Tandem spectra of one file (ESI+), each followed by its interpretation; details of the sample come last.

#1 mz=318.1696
(69.034 : 2) = C4H5O+;(81.070 : 2) = C6H9+;(82.066 : 6) = C5H8N+;(84.045 : 2) = C4H6NO+;(93.070 : 2) = C7H9+;(105.034 : 2) = C7H5O+;(108.081 : 2);(111.044 : 3) = C6H7O2+;(121.065 : 2);(125.060 : 2) = C7H9O2+;(150.091 : 2);(181.085 : 2);(196.133 : 45) = C11H18NO2+;(223.096 : 2) = C12H15O4+ loss of C6H9N;(226.085 : 2);(237.111 : 2);(244.096 : 2);(255.123 : 2);(258.075 : 3);(258.111 : 3);(258.148 : 2);(265.107 : 4);(272.091 : 2);(272.128 : 4) = C16H18NO3+ loss of C2H6O;(277.119 : 3);(283.080 : 2);(283.118 : 6);(286.091 : 2);(286.106 : 2);(290.138 : 2);(300.086 : 4);(300.123 : 5);(300.159 : 3) = C18H22NO3+ loss of H2O;(300.196 : 3);(301.128 : 3);(318.169 : 100) = precursor
Annotation: The ion is C18H24NO4+. Estimated probability 0.98. RT = 4.0 min

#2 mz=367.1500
(124.076 : 6) = C7H10NO+;(138.055 : 13) = C7H8NO2+;(198.076 : 4) = C9H12NO4+;(201.091 : 5) = C13H13O2+;(215.107 : 6) = C14H15O2+;(217.183 : 23);(229.086 : 6) = C14H13O3+;(231.113 : 5) = C13H15N2O2+;(232.097 : 6) = C13H14NO3+;(243.101 : 7) = C15H15O3+;(247.096 : 4) = C14H15O4+;(257.117 : 6) = C16H17O3+;(275.104 : 8);(285.111 : 7);(289.105 : 4);(289.119 : 6) = C15H17N2O4+ loss of C2H6O3;(290.102 : 7);(293.114 : 5) = C14H17N2O5+ loss of C3H6O2;(303.123 : 8);(304.119 : 5) = C16H18NO5+ loss of CH5NO2;(306.134 : 6) = C16H20NO5+ loss of CH3NO2;(307.131 : 13);(317.116 : 9);(318.097 : 4) = C16H16NO6+ loss of CH7NO;(321.145 : 10) = C16H21N2O5+ loss of CH2O2;(323.160 : 21) = C16H23N2O5+ loss of CO2;(331.119 : 7);(331.155 : 5);(332.113 : 5) = C17H18NO6+ loss of H2O + NH3;(335.125 : 28) = C16H19N2O6+ loss of CH4O;(335.159 : 7);(349.102 : 9);(349.139 : 61) = C17H21N2O6+ loss of H2O;(349.177 : 6);(350.124 : 12) = C17H20NO7+ loss of NH3;(367.150 : 100) = precursor
Annotation: Ion formula probably C17H23N2O7+. Estimated probability 0.80. RT = 3.5 min

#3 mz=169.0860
(67.055 : 1) = C5H7+;(71.050 : 2) = C4H7O+ loss of C5H6O2;(79.055 : 3) = C6H7+ loss of C3H6O3;(81.070 : 12) = C6H9+ loss of C3H4O3;(83.050 : 1) = C5H7O+ loss of C4H6O2;(91.055 : 1) = C7H7+ loss of C2H6O3;(95.050 : 3) = C6H7O+ loss of C3H6O2;(95.086 : 4);(99.045 : 4) = C5H7O2+ loss of C4H6O;(105.070 : 2) = C8H9+ loss of CH2O2 + H2O;(107.086 : 6) = C8H11+ loss of CH2O3;(109.029 : 2);(109.065 : 100) = C7H9O+ loss of C2H4O2;(109.102 : 2);(111.044 : 44) = C6H7O2+ loss of C3H6O;(111.081 : 2) = C7H11O+ loss of C2H2O2;(113.060 : 2);(123.044 : 2) = C7H7O2+ loss of C2H6O;(123.081 : 37) = C8H11O+ loss of CH2O2;(123.117 : 1);(127.058 : 1);(127.076 : 5) = C7H11O2+ loss of C2H2O;(127.112 : 2);(128.019 : 1);(133.065 : 1) = C9H9O+ loss of 2 H2O;(137.023 : 2);(137.060 : 3);(141.055 : 3);(141.091 : 6);(151.075 : 45) = C9H11O2+ loss of H2O;(154.073 : 1);(169.086 : 32) = precursor
Annotation: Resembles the [M+H-H2O]+ spectrum of 3-hydroxy-4,6-nonadienoic acid (CCC=CC=CC(O)CC(=O)O, m/z 153.0910); the precursor differs by +O. (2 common, 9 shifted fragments) Ion formula C9H13O3+. The formula is firmer than the structure. RT = 3.4 min

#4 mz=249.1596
(97.029 : 2) = C5H5O2+;(105.070 : 2) = C8H9+;(111.044 : 1) = C6H7O2+;(119.085 : 2) = C9H11+;(131.085 : 1) = C10H11+;(135.080 : 1) = C9H11O+;(161.096 : 2) = C11H13O+ loss of C3H8N2O;(171.117 : 2) = C13H15+ loss of CH6N2O2;(175.075 : 2) = C11H11O2+ loss of C3H10N2;(175.112 : 2) = C12H15O+ loss of C2H6N2O;(187.123 : 7) = C12H15N2+ loss of C2H6O2;(189.091 : 3) = C12H13O2+ loss of C2H8N2;(189.102 : 3) = C11H13N2O+ loss of C3H8O;(203.071 : 2);(203.081 : 2);(203.107 : 2) = C13H15O2+ loss of CH6N2;(203.117 : 2);(203.154 : 2) = C13H19N2+ loss of CH2O2;(204.102 : 4) = C12H14NO2+ loss of C2H7N;(205.096 : 1);(205.133 : 2) = C12H17N2O+ loss of C2H4O;(207.112 : 1);(217.097 : 2);(217.133 : 34) = C13H17N2O+ loss of CH4O;(220.916 : 2);(220.933 : 6);(220.946 : 2);(220.956 : 3);(220.966 : 2);(221.128 : 3) = C12H17N2O2+ loss of C2H4;(231.076 : 4);(231.101 : 2);(231.112 : 9);(231.149 : 20) = C14H19N2O+ loss of H2O;(232.096 : 4);(249.159 : 100) = precursor
Annotation: The ion is C14H21N2O2+. Another ion of the same compound would help confirm this. Estimated probability 0.98. RT = 2.7 min

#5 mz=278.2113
(58.066 : 2) = C3H8N+;(69.071 : 1) = C5H9+;(91.055 : 11) = C7H7+;(107.086 : 2) = C8H11+;(119.086 : 2) = C9H11+;(121.102 : 7) = C9H13+;(124.112 : 2) = C8H14N+;(149.096 : 3) = C10H13O+;(181.122 : 2) = C11H17O2+ loss of C6H11N;(186.149 : 6) = C10H20NO2+ loss of C7H8;(190.086 : 1);(192.102 : 1) = C11H14NO2+ loss of C6H14;(204.102 : 1);(204.175 : 1) = C14H22N+ loss of C3H6O2;(208.133 : 1) = C12H18NO2+ loss of C5H10;(218.081 : 3);(218.118 : 3);(222.149 : 1) = C13H20NO2+ loss of C4H8;(231.995 : 2);(232.096 : 2);(232.134 : 2);(234.112 : 2);(236.092 : 1);(236.129 : 1);(237.123 : 4);(242.081 : 1);(246.075 : 1);(246.112 : 4);(246.133 : 1);(250.006 : 1);(250.107 : 1);(250.144 : 1);(260.092 : 2);(260.128 : 4);(260.164 : 1);(278.211 : 100) = precursor
Annotation: The ion is C17H28NO2+. Estimated probability 0.99. RT = 3.5 min.
Candidates, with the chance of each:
C[N+](C)(CCCCCCCC(=O)O)Cc1ccccc1 as [M]+ (in silico) (0.12)
10-(benzylamino)decanoic acid, O=C(O)CCCCCCCCCNCc1ccccc1 as [M+H]+ (0.03)
other (0.85)

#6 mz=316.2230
(60.045 : 3);(70.066 : 6) = C4H8N+;(72.081 : 24) = C4H10N+;(84.045 : 3);(86.097 : 100) = C5H12N+;(87.045 : 3);(99.044 : 8) = C5H7O2+;(102.092 : 12) = C5H12NO+;(104.071 : 7) = C4H10NO2+;(116.071 : 5) = C5H10NO2+;(130.086 : 3);(142.086 : 3);(179.034 : 10);(182.117 : 4);(185.165 : 56) = C10H21N2O+;(196.060 : 5);(199.181 : 28) = C11H23N2O+;(203.139 : 14) = C9H19N2O3+;(213.160 : 29) = C11H21N2O2+;(217.155 : 4);(220.924 : 14);(220.939 : 4);(220.950 : 5);(220.960 : 6);(220.970 : 5);(227.175 : 13) = C12H23N2O2+ loss of C3H7NO2;(242.139 : 6) = C12H20NO4+ loss of C3H10N2;(255.149 : 3);(280.118 : 3);(280.154 : 4);(298.091 : 3);(298.144 : 4);(298.164 : 6);(298.181 : 5);(298.201 : 3);(316.227 : 12) = precursor
Annotation: C15H30N3O4+; most likely C15H29N3O4 as [M+H]+. No structure assigned. Estimated probability 0.93. RT = 2.3 min

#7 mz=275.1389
(83.050 : 1) = C5H7O+;(86.097 : 1) = C5H12N+;(93.071 : 1) = C7H9+;(95.086 : 1) = C7H11+;(107.086 : 1) = C8H11+;(110.060 : 2) = C6H8NO+;(126.055 : 1) = C6H8NO2+;(143.086 : 1) = C11H11+;(150.091 : 2) = C9H12NO+;(153.001 : 1);(157.101 : 2) = C12H13+;(169.101 : 1) = C13H13+;(173.096 : 1) = C12H13O+;(187.076 : 1) = C12H11O2+ loss of C3H8N2O;(187.112 : 2) = C13H15O+ loss of C2H4N2O2;(201.091 : 2) = C13H13O2+ loss of C2H6N2O;(214.123 : 13) = C14H16NO+ loss of CH3NO2;(215.070 : 1) = C13H11O3+ loss of C2H8N2;(215.081 : 1) = C12H11N2O2+ loss of C3H8O;(215.107 : 6) = C14H15O2+ loss of CH4N2O;(215.983 : 2);(215.996 : 8);(229.086 : 2) = C14H13O3+ loss of CH6N2;(229.122 : 3);(229.134 : 1) = C14H17N2O+ loss of CH2O2;(230.117 : 2) = C14H16NO2+ loss of CH3NO;(243.113 : 1) = C14H15N2O2+ loss of CH4O;(247.096 : 1);(247.109 : 1) = C13H15N2O3+ loss of C2H4;(247.144 : 2) = C14H19N2O2+ loss of CO;(257.092 : 2);(257.116 : 1);(257.129 : 4) = C15H17N2O2+ loss of H2O;(257.153 : 1);(258.112 : 14) = C15H16NO3+ loss of NH3;(275.139 : 100) = precursor
Annotation: The ion is C15H19N2O3+. Estimated probability 0.97. RT = 3.5 min

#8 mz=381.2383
(69.071 : 1);(83.086 : 1) = C6H11+;(86.097 : 1);(95.086 : 4) = C7H11+;(105.070 : 15) = C8H9+;(109.102 : 5) = C8H13+;(118.050 : 2) = C4H8NO3+;(119.086 : 9) = C9H11+;(120.081 : 1);(131.086 : 1);(145.101 : 2) = C11H13+;(169.101 : 1) = C13H13+;(185.132 : 1) = C14H17+;(187.148 : 1) = C14H19+;(201.164 : 4) = C15H21+;(211.148 : 3);(229.159 : 8) = C16H21O+;(246.185 : 12) = C16H24NO+;(317.114 : 1);(331.128 : 1);(335.124 : 1);(345.108 : 1);(349.140 : 1);(363.118 : 3);(363.155 : 3);(363.193 : 1);(363.227 : 1);(381.238 : 100) = precursor
Annotation: Ion formula probably C20H33N2O5+. Another ion of the same compound would help confirm this. Estimated probability 0.69. RT = 2.5 min

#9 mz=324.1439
(59.050 : 21) = C3H7O+;(87.045 : 37) = C4H7O2+;(103.039 : 28) = C4H7O3+;(117.055 : 100) = C5H9O3+;(159.081 : 12) = C11H11O+;(177.091 : 8) = C11H13O2+;(189.091 : 8) = C12H13O2+;(191.070 : 7) = C11H11O3+;(191.107 : 9) = C12H15O2+;(201.091 : 10) = C13H13O2+;(205.086 : 10) = C12H13O3+;(215.107 : 9) = C14H15O2+;(219.102 : 14) = C13H15O3+;(220.935 : 10);(229.086 : 11) = C14H13O3+ loss of C2H9NO3;(233.081 : 8) = C13H13O4+ loss of C3H9NO2;(233.117 : 9) = C14H17O3+ loss of C2H5NO3;(236.128 : 8) = C13H18NO3+ loss of C3H4O3;(243.101 : 9);(247.096 : 10);(247.108 : 9);(261.111 : 20);(262.108 : 9) = C14H16NO4+ loss of C2H6O2;(265.106 : 8);(265.120 : 14);(275.104 : 15);(279.086 : 8) = C14H15O6+ loss of C2H7N;(279.122 : 8);(279.136 : 15);(280.117 : 12) = C14H18NO5+ loss of C2H4O;(289.105 : 16);(293.114 : 28);(293.150 : 9);(307.115 : 9);(307.133 : 32);(308.112 : 24)
Annotation: The ion is C16H22NO6+. Estimated probability 0.93. RT = 3.7 min

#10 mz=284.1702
(59.050 : 13) = C3H7O+;(60.045 : 9);(87.045 : 1);(89.060 : 19) = C4H9O2+;(103.039 : 2);(107.086 : 5) = C8H11+;(117.055 : 100) = C5H9O3+;(121.086 : 2);(131.070 : 2);(131.085 : 1);(133.065 : 1);(133.086 : 17) = C6H13O3+;(151.075 : 4) = C9H11O2+;(156.102 : 1);(161.081 : 6);(164.107 : 1);(177.112 : 1);(179.091 : 2);(192.102 : 12);(207.123 : 3);(210.149 : 2);(216.907 : 8);(216.920 : 1);(220.097 : 3);(223.118 : 1);(224.092 : 1);(235.118 : 2);(238.107 : 13);(252.087 : 1);(266.102 : 67);(266.138 : 2);(267.144 : 41) = C11H23O7+ loss of NH3
Annotation: C11H26NO7+; most likely C11H22O7 as [M+NH4]+. No structure assigned. Estimated probability 0.95. RT = 3.1 min.
Candidates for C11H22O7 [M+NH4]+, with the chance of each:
COC(=O)COCCOCCOCCOCCO (0.11)
other (0.89)

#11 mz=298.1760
(60.056 : 2);(72.082 : 1) = C4H10N+;(84.081 : 1) = C5H10N+;(98.097 : 1) = C6H12N+;(110.072 : 1) = C5H8N3+;(123.081 : 1) = C8H11O+;(127.039 : 1) = C6H7O3+;(154.123 : 1) = C9H16NO+;(170.093 : 3) = C7H12N3O2+;(184.108 : 7) = C8H14N3O2+;(197.117 : 3) = C11H17O3+;(206.118 : 1) = C12H16NO2+ loss of C2H8N2O2;(206.129 : 1) = C11H16N3O+ loss of C3H8O3;(220.097 : 2) = C12H14NO3+ loss of C2H10N2O;(220.133 : 1) = C13H18NO2+ loss of CH6N2O2;(221.117 : 1) = C13H17O3+ loss of CH7N3O;(224.092 : 1) = C11H14NO4+ loss of C3H10N2;(224.165 : 3) = C13H22NO2+ loss of CH2N2O2;(234.113 : 2) = C13H16NO3+ loss of CH8N2O;(238.108 : 2) = C12H16NO4+ loss of C2H8N2;(238.119 : 2) = C11H16N3O3+ loss of C3H8O;(238.144 : 1) = C13H20NO3+ loss of CH4N2O;(248.092 : 1);(248.140 : 4) = C13H18N3O2+ loss of CH6O2;(252.123 : 3) = C13H18NO4+ loss of CH6N2;(254.150 : 2) = C12H20N3O3+ loss of C2H4O;(262.108 : 2);(266.103 : 2);(266.150 : 6) = C13H20N3O3+ loss of CH4O;(270.170 : 3);(280.081 : 2);(280.117 : 5);(280.167 : 13) = C14H22N3O3+ loss of H2O;(280.191 : 3);(281.113 : 1);(298.177 : 100) = precursor
Annotation: Ion formula probably C14H24N3O4+. Estimated probability 0.64. RT = 2.6 min

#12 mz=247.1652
(56.050 : 4) = C3H6N+;(58.066 : 4);(74.061 : 43) = C3H8NO+;(84.045 : 7) = C4H6NO+;(85.029 : 1);(86.097 : 36) = C5H12N+;(101.071 : 2);(111.045 : 1);(130.065 : 2);(136.076 : 2);(146.118 : 100) = C7H16NO2+;(157.065 : 2);(160.076 : 1);(169.134 : 2);(176.071 : 1);(176.107 : 1);(187.050 : 3);(187.112 : 1);(187.144 : 23) = C9H19N2O2+ loss of C2H4O2;(201.091 : 4);(201.102 : 2);(201.124 : 2);(203.118 : 3);(203.155 : 1);(215.082 : 1);(215.139 : 4);(219.113 : 1);(220.949 : 5);(229.061 : 1);(229.086 : 2);(229.097 : 2);(229.122 : 1);(229.134 : 2);(229.154 : 7) = C11H21N2O3+ loss of H2O;(232.120 : 1);(247.165 : 34) = precursor
Annotation: C11H23N2O4+; most likely C11H22N2O4 as [M+H]+. No structure assigned. Estimated probability 0.98. RT = 2.3 min.
Candidates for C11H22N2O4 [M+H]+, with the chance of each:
COC(=O)C(CC(C)C)NC(=O)C(N)C(C)O (in silico) (0.10)
CCC(C)C(NC(=O)C(N)C(C)O)C(=O)OC (in silico) (0.03)
other (0.87)

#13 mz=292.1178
(70.066 : 1);(72.081 : 1);(86.097 : 1);(101.060 : 1);(120.081 : 2);(136.062 : 1);(145.101 : 1);(180.102 : 2) = C10H14NO2+;(186.091 : 2);(187.098 : 1);(204.102 : 1);(214.086 : 7) = C13H12NO2+ loss of C2H6O3;(214.123 : 1);(217.987 : 1);(218.117 : 1);(231.089 : 3);(232.097 : 2);(232.133 : 1);(232.169 : 1);(242.082 : 4) = C14H12NO3+ loss of CH6O2;(246.076 : 1);(246.113 : 15) = C14H16NO3+ loss of CH2O2;(246.148 : 1);(248.128 : 2);(248.140 : 1);(248.164 : 1);(251.139 : 2);(256.133 : 1);(260.091 : 1);(260.128 : 2);(264.123 : 1);(274.107 : 56) = C15H16NO4+ loss of H2O;(274.142 : 3);(274.180 : 1);(275.139 : 1);(292.117 : 100) = precursor
Annotation: C15H18NO5+; most likely C15H17NO5 as [M+H]+. No structure assigned. Estimated probability 0.86. RT = 2.5 min

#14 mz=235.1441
(113.060 : 2);(175.087 : 2);(175.123 : 3);(188.094 : 1);(203.118 : 100) = C12H15N2O+ loss of CH4O;(217.097 : 1);(217.133 : 6) = C13H17N2O+ loss of H2O;(217.166 : 4);(217.180 : 1);(235.144 : 92) = precursor
Annotation: The ion is C13H19N2O2+. Estimated probability 1.00. RT = 2.3 min

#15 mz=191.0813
(105.963 : 6);(131.086 : 1);(145.101 : 2);(147.055 : 18) = C8H7N2O+ loss of C2H4O;(149.953 : 2);(163.076 : 1);(167.963 : 2);(173.071 : 68) = C10H9N2O+ loss of H2O;(191.081 : 100) = precursor
Annotation: C10H11N2O2+; most likely C10H10N2O2 as [M+H]+. No structure assigned. Estimated probability 0.93. RT = 3.4 min.
Candidates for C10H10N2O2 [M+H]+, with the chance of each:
2-[(1S)-1-hydroxyethyl]-1H-quinazolin-4-one, CC(O)c1nc(O)c2ccccc2n1 (0.13)
O=c1[nH]c2cccc3c2n1CCC3O (0.06)
2-hydroxy-2,3-dihydro-1H-pyrazolo[1,2-a]indazol-5-one, O=c1c2ccccc2n2n1CC(O)C2 (0.04)
other (0.77)

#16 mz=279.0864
(69.034 : 6) = C4H5O+;(105.070 : 3) = C8H9+;(109.101 : 4);(111.044 : 31) = C6H7O2+;(145.101 : 4) = C11H13+;(147.080 : 3) = C10H11O+;(149.059 : 4) = C9H9O2+;(159.081 : 4) = C11H11O+;(163.075 : 5) = C10H11O2+;(173.096 : 4) = C12H13O+;(177.055 : 3) = C10H9O3+;(177.091 : 4) = C11H13O2+;(187.075 : 3) = C12H11O2+ loss of C2H4O4;(187.112 : 4);(191.070 : 14) = C11H11O3+ loss of C3H4O3;(191.107 : 4) = C12H15O2+ loss of C2O4;(193.049 : 3) = C10H9O4+ loss of C4H6O2;(195.065 : 4) = C10H11O4+ loss of C4H4O2;(201.091 : 6) = C13H13O2+ loss of CH2O4;(205.086 : 5) = C12H13O3+ loss of C2H2O3;(215.059 : 4);(215.070 : 3) = C13H11O3+ loss of CH2O2 + H2O;(215.107 : 5);(219.065 : 47) = C12H11O4+ loss of C2H4O2;(219.101 : 7);(219.113 : 3);(221.044 : 18) = C11H9O5+ loss of C3H6O;(233.080 : 9) = C13H13O4+ loss of CH2O2;(233.117 : 9);(234.112 : 3);(247.108 : 4);(261.075 : 18) = C14H13O5+ loss of H2O;(261.110 : 8);(261.125 : 6);(262.107 : 3);(279.086 : 100) = precursor
Annotation: The ion is C14H15O6+. Estimated probability 1.00. RT = 4.1 min

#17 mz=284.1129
(59.050 : 4);(60.045 : 8) = C2H6NO+;(89.060 : 9) = C4H9O2+;(107.086 : 9) = C8H11+;(116.071 : 8) = C5H10NO2+;(117.055 : 24) = C5H9O3+;(151.075 : 7) = C9H11O2+;(164.071 : 4);(164.107 : 3);(178.086 : 5) = C10H12NO2+;(192.066 : 4);(192.102 : 13) = C11H14NO2+ loss of C2H4O4;(196.096 : 4);(206.081 : 5) = C11H12NO3+ loss of C2H6O3;(208.097 : 4);(210.149 : 7);(215.021 : 4);(220.097 : 9) = C12H14NO3+ loss of CH2O2 + H2O;(220.133 : 4);(220.925 : 11);(220.941 : 4);(220.951 : 5);(220.962 : 5);(224.091 : 10) = C11H14NO4+ loss of C2H4O2;(224.165 : 4);(238.107 : 28) = C12H16NO4+ loss of CH2O2;(238.144 : 5);(243.121 : 4);(248.092 : 7) = C13H14NO4+ loss of 2 H2O;(252.086 : 4);(261.027 : 4);(266.102 : 100) = C13H16NO5+ loss of H2O;(266.137 : 14);(266.211 : 5);(267.144 : 9);(284.113 : 81) = precursor
Annotation: C13H18NO6+; most likely C13H17NO6 as [M+H]+. No structure assigned. Estimated probability 0.96. RT = 3.2 min

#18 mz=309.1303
(119.086 : 1);(124.076 : 3);(138.091 : 3);(150.077 : 100) = C6H8N5+;(161.096 : 2);(173.096 : 1);(175.075 : 2);(175.112 : 1);(189.091 : 2);(203.107 : 3);(204.102 : 2);(207.100 : 2);(216.163 : 3);(216.176 : 7);(217.086 : 2);(231.101 : 2);(231.113 : 2);(232.097 : 2);(245.081 : 2);(245.117 : 2);(246.112 : 2);(247.108 : 1);(247.144 : 1);(249.124 : 4);(263.091 : 2);(263.127 : 1);(263.140 : 4);(264.123 : 4);(265.155 : 2);(267.134 : 2);(273.112 : 2);(277.119 : 5);(291.100 : 3);(291.135 : 11);(292.117 : 4);(309.130 : 16) = precursor
Annotation: C12H17N6O4+; most likely C12H16N6O4 as [M+H]+. No structure assigned. Class: Purine nucleosides. Estimated probability 0.93. RT = 3.4 min.
Candidates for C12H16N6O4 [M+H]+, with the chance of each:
CNC(=O)C1OC(n2cnc3c(NC)ncnc32)C(O)C1O (0.27)
other (0.73)

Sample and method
Source given for the study: environmental samples
Material: algae extract 5% in marine DOM
Method: laboratory 8
Extract: PPL solid-phase extraction
Data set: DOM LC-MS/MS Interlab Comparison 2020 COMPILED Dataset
